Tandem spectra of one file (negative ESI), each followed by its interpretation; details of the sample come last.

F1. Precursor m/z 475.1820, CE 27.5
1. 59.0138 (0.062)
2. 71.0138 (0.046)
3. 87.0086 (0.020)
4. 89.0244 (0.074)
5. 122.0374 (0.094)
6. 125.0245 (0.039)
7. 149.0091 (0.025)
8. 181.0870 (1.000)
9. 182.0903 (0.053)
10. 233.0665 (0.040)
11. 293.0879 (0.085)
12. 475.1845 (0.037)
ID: Ion C21H31O12-, likely [M-H]- of C21H32O12; structure open. Estimated probability 0.99.
Peaks:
59.0138: C2H3O2-
71.0138: C3H3O2-
89.0244: C3H5O3-
181.0870: C10H13O3-
233.0665: C9H13O7-
293.0879: C11H17O9-
475.1845: C21H31O12- precursor

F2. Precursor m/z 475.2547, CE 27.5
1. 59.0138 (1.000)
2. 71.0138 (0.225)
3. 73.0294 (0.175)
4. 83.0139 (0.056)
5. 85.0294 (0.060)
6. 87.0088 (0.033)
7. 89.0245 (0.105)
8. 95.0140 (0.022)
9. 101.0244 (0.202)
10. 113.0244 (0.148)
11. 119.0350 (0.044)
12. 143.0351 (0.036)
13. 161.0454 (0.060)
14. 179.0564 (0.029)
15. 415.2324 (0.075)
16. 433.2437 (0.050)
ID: The ion is C23H39O10-. Estimated probability 0.99.
Peaks:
59.0138: C2H3O2-
71.0138: C3H3O2-
73.0294: C3H5O2-
83.0139: C4H3O2-
85.0294: C4H5O2-
89.0245: C3H5O3-
101.0244: C4H5O3-
113.0244: C5H5O3-
119.0350: C4H7O4-
161.0454: C6H9O5-

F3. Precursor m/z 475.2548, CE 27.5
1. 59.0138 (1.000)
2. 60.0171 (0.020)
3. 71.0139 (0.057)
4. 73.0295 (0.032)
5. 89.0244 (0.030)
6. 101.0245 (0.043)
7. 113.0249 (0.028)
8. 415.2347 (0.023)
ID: The ion is C23H39O10-. Estimated probability 0.99.
Peaks:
59.0138: C2H3O2-
71.0139: C3H3O2-
101.0245: C4H5O3-

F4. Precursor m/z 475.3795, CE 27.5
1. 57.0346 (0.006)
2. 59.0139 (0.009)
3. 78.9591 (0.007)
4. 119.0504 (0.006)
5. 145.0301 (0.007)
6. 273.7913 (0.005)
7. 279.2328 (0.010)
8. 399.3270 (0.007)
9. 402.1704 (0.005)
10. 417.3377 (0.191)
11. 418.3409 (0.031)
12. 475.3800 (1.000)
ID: The ion is C30H51O4-. Estimated probability 0.97.
Peaks:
59.0139: C2H3O2-
279.2328: C18H31O2-
417.3377: C27H45O3- (loss of C3H6O)
475.3800: C30H51O4- precursor

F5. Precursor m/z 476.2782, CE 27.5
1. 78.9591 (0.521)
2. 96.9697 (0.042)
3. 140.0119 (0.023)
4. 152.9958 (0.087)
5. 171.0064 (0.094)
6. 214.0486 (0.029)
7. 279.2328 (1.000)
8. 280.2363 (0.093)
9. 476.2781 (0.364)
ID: Level 3: LPE 18:2 | C23H44NO7P | [M-H]-.
Peaks:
78.9591: O3P-
96.9697: H2O4P-
152.9958: C3H6O5P-
171.0064: C3H8O6P-
279.2328: C18H31O2-
476.2781: C23H43NO7P- precursor

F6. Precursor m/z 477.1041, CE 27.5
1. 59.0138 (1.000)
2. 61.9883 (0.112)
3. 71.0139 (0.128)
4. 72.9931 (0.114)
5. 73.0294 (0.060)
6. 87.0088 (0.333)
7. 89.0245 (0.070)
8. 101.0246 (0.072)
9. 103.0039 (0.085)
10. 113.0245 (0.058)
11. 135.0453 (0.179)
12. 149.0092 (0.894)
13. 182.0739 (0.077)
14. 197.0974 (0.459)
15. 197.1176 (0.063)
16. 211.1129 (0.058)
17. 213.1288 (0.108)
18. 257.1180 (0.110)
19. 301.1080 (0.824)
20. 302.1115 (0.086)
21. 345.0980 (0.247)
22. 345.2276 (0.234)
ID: The ion is C22H21O12-. Estimated probability 0.97.
Peaks:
59.0138: C2H3O2-
71.0139: C3H3O2-
72.9931: C2HO3-
73.0294: C3H5O2-
87.0088: C3H3O3-
89.0245: C3H5O3-
101.0246: C4H5O3-
103.0039: C3H3O4-
113.0245: C5H5O3-
135.0453: C8H7O2-
149.0092: C4H5O6-
197.0974: C14H13O-
211.1129: C15H15O-
213.1288: C15H17O-
301.1080: C17H17O5-
345.0980: C18H17O7-

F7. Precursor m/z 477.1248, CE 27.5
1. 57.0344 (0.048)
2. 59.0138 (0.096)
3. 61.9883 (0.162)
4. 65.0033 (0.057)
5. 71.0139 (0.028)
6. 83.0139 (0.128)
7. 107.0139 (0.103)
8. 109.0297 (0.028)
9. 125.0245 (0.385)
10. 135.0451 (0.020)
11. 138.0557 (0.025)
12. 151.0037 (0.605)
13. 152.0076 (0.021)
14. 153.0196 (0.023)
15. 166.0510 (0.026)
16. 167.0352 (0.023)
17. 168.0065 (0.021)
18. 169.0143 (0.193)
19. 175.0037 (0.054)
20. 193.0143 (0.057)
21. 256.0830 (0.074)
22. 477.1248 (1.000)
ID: The ion is C19H25O14-. Estimated probability 0.95.
Peaks:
57.0344: C3H5O-
59.0138: C2H3O2-
65.0033: C4HO-
71.0139: C3H3O2-
83.0139: C4H3O2-
109.0297: C6H5O2-
125.0245: C6H5O3-
169.0143: C7H5O5-
193.0143: C9H5O5-
477.1248: C19H25O14- precursor

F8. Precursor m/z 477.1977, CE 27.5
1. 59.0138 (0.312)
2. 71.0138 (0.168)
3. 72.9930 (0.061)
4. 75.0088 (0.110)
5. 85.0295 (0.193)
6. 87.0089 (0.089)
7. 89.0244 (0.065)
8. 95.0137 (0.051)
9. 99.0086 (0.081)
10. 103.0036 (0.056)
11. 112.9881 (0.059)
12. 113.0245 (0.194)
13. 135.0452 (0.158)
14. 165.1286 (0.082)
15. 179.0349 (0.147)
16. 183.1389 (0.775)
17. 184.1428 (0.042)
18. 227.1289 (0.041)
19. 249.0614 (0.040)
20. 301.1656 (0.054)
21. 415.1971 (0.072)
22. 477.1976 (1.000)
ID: Ion C21H33O12-, likely [M-H]- of C21H34O12; structure open. Estimated probability 0.97.
Peaks:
59.0138: C2H3O2-
71.0138: C3H3O2-
72.9930: C2HO3-
75.0088: C2H3O3-
85.0295: C4H5O2-
87.0089: C3H3O3-
89.0244: C3H5O3-
95.0137: C5H3O2-
99.0086: C4H3O3-
103.0036: C3H3O4-
112.9881: C4HO4-
113.0245: C5H5O3-
135.0452: C8H7O2-
165.1286: C11H17O-
179.0349: C9H7O4-
183.1389: C11H19O2-
227.1289: C12H19O4-
249.0614: C9H13O8-
301.1656: C15H25O6-
477.1976: C21H33O12- precursor

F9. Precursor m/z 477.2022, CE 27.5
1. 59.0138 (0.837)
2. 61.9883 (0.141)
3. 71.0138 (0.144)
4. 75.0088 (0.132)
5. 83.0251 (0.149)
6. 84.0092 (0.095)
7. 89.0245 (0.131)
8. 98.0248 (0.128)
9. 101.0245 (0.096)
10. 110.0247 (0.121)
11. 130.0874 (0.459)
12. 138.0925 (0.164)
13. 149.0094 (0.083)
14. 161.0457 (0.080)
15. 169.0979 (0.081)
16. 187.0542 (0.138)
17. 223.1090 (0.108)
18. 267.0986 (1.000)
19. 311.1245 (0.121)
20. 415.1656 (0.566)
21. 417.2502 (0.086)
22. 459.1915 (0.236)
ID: The ion is C19H33N4O8S-. Estimated probability 0.99.
Peaks:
59.0138: C2H3O2-
71.0138: C3H3O2-
75.0088: C2H3O3-
83.0251: C3H3N2O-
84.0092: C3H2NO2-
89.0245: C3H5O3-
98.0248: C4H4NO2-
101.0245: C4H5O3-
110.0247: C5H4NO2-
130.0874: C6H12NO2-
138.0925: C8H12NO-
149.0094: C4H5O6-
161.0457: C6H9O5-
169.0979: C8H13N2O2-
223.1090: C11H15N2O3-
267.0986: C12H15N2O5-

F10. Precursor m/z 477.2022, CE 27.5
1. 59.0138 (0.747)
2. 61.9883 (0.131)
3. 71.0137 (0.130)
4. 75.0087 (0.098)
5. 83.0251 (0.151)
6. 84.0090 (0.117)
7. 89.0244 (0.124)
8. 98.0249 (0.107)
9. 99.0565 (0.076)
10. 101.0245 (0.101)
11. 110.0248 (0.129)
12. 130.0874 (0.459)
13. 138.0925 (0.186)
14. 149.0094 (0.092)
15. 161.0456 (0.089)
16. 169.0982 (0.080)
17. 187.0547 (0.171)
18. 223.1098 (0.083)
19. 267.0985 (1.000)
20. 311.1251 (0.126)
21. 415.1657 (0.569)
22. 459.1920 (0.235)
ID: The ion is C19H33N4O8S-. Estimated probability 0.99.
Peaks:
59.0138: C2H3O2-
71.0137: C3H3O2-
75.0087: C2H3O3-
83.0251: C3H3N2O-
84.0090: C3H2NO2-
89.0244: C3H5O3-
98.0249: C4H4NO2-
99.0565: C4H7N2O-
101.0245: C4H5O3-
110.0248: C5H4NO2-
130.0874: C6H12NO2-
138.0925: C8H12NO-
149.0094: C4H5O6-
161.0456: C6H9O5-
169.0982: C8H13N2O2-
187.0547: C7H11N2O2S-
223.1098: C11H15N2O3-
267.0985: C12H15N2O5-
311.1251: C14H19N2O6-
415.1657: C17H27N4O6S- (loss of C2H6O2)
459.1920: C19H31N4O7S- (loss of H2O)

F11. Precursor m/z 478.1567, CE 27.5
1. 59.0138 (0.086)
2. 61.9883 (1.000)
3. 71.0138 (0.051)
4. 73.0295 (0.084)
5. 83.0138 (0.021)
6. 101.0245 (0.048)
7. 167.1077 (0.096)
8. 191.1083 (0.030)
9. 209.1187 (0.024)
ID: Level 4: C19H28NO13-.
Peaks:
59.0138: C2H3O2-
71.0138: C3H3O2-
73.0295: C3H5O2-
101.0245: C4H5O3-
167.1077: C10H15O2-

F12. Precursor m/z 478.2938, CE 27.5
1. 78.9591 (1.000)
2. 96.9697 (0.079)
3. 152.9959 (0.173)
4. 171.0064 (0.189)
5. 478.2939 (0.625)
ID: Ion C23H45NO7P-, likely [M-H]- of C23H46NO7P; structure open. Estimated probability 0.99.
Peaks:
78.9591: O3P-
96.9697: H2O4P-
152.9959: C3H6O5P-
171.0064: C3H8O6P-
478.2939: C23H45NO7P- precursor
Structure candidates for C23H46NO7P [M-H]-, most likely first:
GP-NAE 18:1, CCCCCCCCC=CCCCCCCCC(=O)NCCOP(=O)(O)OCC(O)CO 0.49
CCCCCCCCC=CCCCCCCCC(=O)C(CN)OP(=O)(O)OCC(O)CO 0.08
something else 0.43

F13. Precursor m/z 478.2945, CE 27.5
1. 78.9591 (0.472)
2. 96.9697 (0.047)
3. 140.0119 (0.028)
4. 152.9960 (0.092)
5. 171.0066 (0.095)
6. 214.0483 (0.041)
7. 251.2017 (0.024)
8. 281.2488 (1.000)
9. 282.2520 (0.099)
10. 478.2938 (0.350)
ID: lysophosphatidylethanolamine; LPE 18:1; C23H46NO7P; [M-H]-. The chain is known only by its carbons and double bonds.
Peaks:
78.9591: O3P-
96.9697: H2O4P-
152.9960: C3H6O5P-
171.0066: C3H8O6P-
214.0483: C5H13NO6P-
281.2488: C18H33O2-
478.2938: C23H45NO7P- precursor

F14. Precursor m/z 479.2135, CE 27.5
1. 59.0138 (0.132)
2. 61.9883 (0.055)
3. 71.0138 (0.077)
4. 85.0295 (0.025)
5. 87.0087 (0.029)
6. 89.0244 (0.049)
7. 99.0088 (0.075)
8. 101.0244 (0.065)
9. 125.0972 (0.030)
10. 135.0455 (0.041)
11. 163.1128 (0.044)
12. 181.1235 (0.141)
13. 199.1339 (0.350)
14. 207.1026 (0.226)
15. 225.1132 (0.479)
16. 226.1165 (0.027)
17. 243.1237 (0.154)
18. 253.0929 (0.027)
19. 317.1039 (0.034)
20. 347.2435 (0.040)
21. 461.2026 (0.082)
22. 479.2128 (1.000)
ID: The ion is C21H35O12-. Estimated probability 1.00.
Peaks:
59.0138: C2H3O2-
71.0138: C3H3O2-
85.0295: C4H5O2-
87.0087: C3H3O3-
89.0244: C3H5O3-
99.0088: C4H3O3-
101.0244: C4H5O3-
125.0972: C8H13O-
135.0455: C8H7O2-
163.1128: C11H15O-
181.1235: C11H17O2-
199.1339: C11H19O3-
207.1026: C12H15O3-
225.1132: C12H17O4-
243.1237: C12H19O5-
253.0929: C9H17O8-
479.2128: C21H35O12- precursor

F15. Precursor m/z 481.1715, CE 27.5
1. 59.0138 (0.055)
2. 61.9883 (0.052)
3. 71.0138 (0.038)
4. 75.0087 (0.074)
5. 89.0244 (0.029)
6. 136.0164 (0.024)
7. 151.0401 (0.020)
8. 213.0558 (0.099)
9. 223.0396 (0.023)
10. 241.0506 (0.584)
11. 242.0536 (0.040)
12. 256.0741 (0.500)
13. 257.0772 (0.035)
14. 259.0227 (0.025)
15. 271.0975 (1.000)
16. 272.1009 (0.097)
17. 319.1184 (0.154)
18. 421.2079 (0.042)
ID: Ion C23H29O11-, likely [M-H]- of C23H30O11; structure open. Estimated probability 0.92.
Peaks:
59.0138: C2H3O2-
75.0087: C2H3O3-
213.0558: C13H9O3-
241.0506: C14H9O4-
256.0741: C15H12O4-•
271.0975: C16H15O4-
Structure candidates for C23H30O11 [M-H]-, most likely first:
COc1cc(C(CO)C(O)c2ccc(OC3OC(CO)C(O)C(O)C3O)c(OC)c2)ccc1O 0.19
COc1cc(C(O)C(CO)c2ccc(OC3OC(CO)C(O)C(O)C3O)c(OC)c2)ccc1O (in silico) 0.07
something else 0.74

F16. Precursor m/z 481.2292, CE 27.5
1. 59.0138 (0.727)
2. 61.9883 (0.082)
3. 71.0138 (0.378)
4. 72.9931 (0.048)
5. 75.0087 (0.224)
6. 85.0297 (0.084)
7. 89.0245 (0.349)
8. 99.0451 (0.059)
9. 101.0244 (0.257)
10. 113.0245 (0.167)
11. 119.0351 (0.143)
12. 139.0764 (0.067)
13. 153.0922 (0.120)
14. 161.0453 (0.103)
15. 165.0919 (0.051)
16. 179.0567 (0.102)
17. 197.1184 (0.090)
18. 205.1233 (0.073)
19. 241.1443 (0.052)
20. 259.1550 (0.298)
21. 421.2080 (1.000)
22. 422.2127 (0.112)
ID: Ion C21H37O12-, likely [M+CH3COO]- of C19H34O10; structure open. Estimated probability 0.93.
Peaks:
59.0138: C2H3O2-
71.0138: C3H3O2-
72.9931: C2HO3-
75.0087: C2H3O3-
85.0297: C4H5O2-
89.0245: C3H5O3-
99.0451: C5H7O2-
101.0244: C4H5O3-
113.0245: C5H5O3-
119.0351: C4H7O4-
139.0764: C8H11O2-
153.0922: C9H13O2-
161.0453: C6H9O5-
165.0919: C10H13O2-
179.0567: C6H11O6-
197.1184: C11H17O3-
205.1233: C13H17O2-
241.1443: C13H21O4-
259.1550: C13H23O5-
421.2080: C19H33O10- (loss of C2H4O2)

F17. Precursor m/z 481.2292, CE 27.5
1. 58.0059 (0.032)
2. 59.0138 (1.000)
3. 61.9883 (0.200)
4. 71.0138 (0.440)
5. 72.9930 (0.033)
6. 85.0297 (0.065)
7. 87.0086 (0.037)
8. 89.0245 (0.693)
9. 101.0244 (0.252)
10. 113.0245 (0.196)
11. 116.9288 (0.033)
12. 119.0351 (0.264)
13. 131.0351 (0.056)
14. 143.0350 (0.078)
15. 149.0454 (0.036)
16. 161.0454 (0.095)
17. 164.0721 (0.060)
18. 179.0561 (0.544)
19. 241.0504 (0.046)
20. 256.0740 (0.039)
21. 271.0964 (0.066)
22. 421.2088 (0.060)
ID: The ion is C21H37O12-. Estimated probability 0.99.
Peaks:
59.0138: C2H3O2-
71.0138: C3H3O2-
85.0297: C4H5O2-
89.0245: C3H5O3-
101.0244: C4H5O3-
113.0245: C5H5O3-
119.0351: C4H7O4-
131.0351: C5H7O4-
143.0350: C6H7O4-
161.0454: C6H9O5-
179.0561: C6H11O6-
241.0504: C14H9O4-
421.2088: C19H33O10- (loss of C2H4O2)

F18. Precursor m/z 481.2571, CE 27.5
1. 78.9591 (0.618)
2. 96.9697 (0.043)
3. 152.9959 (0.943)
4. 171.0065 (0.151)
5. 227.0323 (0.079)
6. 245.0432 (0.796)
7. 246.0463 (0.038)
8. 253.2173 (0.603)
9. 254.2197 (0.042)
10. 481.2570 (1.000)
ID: Fragments are those of a lysophosphatidylglycerol. Mass fits LPG 16:1, C22H43O9P, as [M-H]-.
Peaks:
78.9591: O3P-
96.9697: H2O4P-
152.9959: C3H6O5P-
171.0065: C3H8O6P-
227.0323: C6H12O7P-
245.0432: C6H14O8P-
253.2173: C16H29O2-
481.2570: C22H42O9P- precursor

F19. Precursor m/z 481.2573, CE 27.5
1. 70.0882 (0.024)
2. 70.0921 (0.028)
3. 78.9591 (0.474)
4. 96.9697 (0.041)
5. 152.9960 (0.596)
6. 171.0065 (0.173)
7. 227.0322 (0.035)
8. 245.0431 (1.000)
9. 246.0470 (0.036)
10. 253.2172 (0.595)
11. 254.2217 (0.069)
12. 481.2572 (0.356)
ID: Level 3: LPG 16:1 | C22H43O9P | [M-H]-.
Peaks:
78.9591: O3P-
96.9697: H2O4P-
152.9960: C3H6O5P-
171.0065: C3H8O6P-
245.0431: C6H14O8P-
253.2172: C16H29O2-
481.2572: C22H42O9P- precursor

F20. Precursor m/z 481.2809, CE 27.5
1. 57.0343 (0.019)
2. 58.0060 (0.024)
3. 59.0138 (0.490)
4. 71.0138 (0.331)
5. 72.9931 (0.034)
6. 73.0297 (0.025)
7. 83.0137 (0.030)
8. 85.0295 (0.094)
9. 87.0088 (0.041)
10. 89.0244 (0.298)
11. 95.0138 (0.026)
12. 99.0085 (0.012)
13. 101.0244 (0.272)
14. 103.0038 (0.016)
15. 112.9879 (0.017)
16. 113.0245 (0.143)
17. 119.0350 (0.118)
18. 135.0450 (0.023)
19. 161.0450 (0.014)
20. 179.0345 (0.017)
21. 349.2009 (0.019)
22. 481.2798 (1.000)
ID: Ion C26H41O8-, likely [M-H]- of C26H42O8; structure open. Estimated probability 0.97.
Peaks:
59.0138: C2H3O2-
71.0138: C3H3O2-
72.9931: C2HO3-
73.0297: C3H5O2-
83.0137: C4H3O2-
85.0295: C4H5O2-
87.0088: C3H3O3-
89.0244: C3H5O3-
95.0138: C5H3O2-
101.0244: C4H5O3-
113.0245: C5H5O3-
119.0350: C4H7O4-
135.0450: C8H7O2-
481.2798: C26H41O8- precursor

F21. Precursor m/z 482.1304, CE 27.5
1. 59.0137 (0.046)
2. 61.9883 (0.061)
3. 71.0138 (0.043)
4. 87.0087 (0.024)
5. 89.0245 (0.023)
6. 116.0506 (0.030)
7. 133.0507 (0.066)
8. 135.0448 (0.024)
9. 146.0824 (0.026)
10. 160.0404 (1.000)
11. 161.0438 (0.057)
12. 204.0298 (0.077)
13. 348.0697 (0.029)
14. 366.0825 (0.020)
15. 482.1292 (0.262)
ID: Ion C21H24NO12-, likely [M-H]- of C21H25NO12; structure open. Estimated probability 0.97.
Peaks:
59.0137: C2H3O2-
71.0138: C3H3O2-
133.0507: C5H9O4-
160.0404: C9H6NO2-
204.0298: C10H6NO4-
482.1292: C21H24NO12- precursor

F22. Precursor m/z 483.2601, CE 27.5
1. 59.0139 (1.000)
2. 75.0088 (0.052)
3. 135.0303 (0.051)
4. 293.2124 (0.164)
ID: Ion formula probably C25H39O9-. Estimated probability 0.58.
Peaks:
59.0139: C2H3O2-
75.0088: C2H3O3-
135.0303: C4H7O5-
293.2124: C18H29O3-

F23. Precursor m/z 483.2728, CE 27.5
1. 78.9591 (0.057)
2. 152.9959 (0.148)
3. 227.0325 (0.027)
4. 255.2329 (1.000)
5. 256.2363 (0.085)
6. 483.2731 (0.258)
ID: Fragments are those of a lysophosphatidylglycerol. Mass fits LPG 16:0, C22H45O9P, as [M-H]-. Branching and the place of the chain on the backbone are not determined.
Peaks:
78.9591: O3P-
152.9959: C3H6O5P-
255.2329: C16H31O2-
483.2731: C22H44O9P- precursor

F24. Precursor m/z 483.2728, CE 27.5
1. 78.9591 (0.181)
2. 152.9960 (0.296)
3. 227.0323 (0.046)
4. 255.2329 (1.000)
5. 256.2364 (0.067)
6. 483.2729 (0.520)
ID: Lipid: LPG 16:0 (C22H45O9P, [M-H]-).
Peaks:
78.9591: O3P-
152.9960: C3H6O5P-
227.0323: C6H12O7P-
255.2329: C16H31O2-
483.2729: C22H44O9P- precursor

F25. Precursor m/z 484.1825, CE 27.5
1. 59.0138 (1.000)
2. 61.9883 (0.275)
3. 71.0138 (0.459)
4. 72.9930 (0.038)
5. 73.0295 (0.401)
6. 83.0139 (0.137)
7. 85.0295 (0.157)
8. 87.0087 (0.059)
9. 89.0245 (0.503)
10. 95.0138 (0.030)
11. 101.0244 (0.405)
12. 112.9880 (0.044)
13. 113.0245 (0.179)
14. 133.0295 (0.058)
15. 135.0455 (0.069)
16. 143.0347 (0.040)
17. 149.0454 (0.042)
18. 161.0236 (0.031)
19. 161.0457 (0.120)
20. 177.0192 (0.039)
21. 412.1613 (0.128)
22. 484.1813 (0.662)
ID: Ion formula probably C22H30NO11-. Estimated probability 0.82.
Peaks:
59.0138: C2H3O2-
71.0138: C3H3O2-
73.0295: C3H5O2-
83.0139: C4H3O2-
85.0295: C4H5O2-
87.0087: C3H3O3-
89.0245: C3H5O3-
101.0244: C4H5O3-
112.9880: C4HO4-
113.0245: C5H5O3-
133.0295: C8H5O2-
135.0455: C8H7O2-
143.0347: C6H7O4-
149.0454: C5H9O5-
161.0457: C6H9O5-
412.1613: C19H26NO9- (loss of C3H4O2)
484.1813: C22H30NO11- precursor

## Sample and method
Species named by the depositors: Pterocarpus macrocarpus
MS platform: Q Exactive
Study: Reference metabolome of Pterocarpus macrocarpus, several tissues, redundant spectra removed
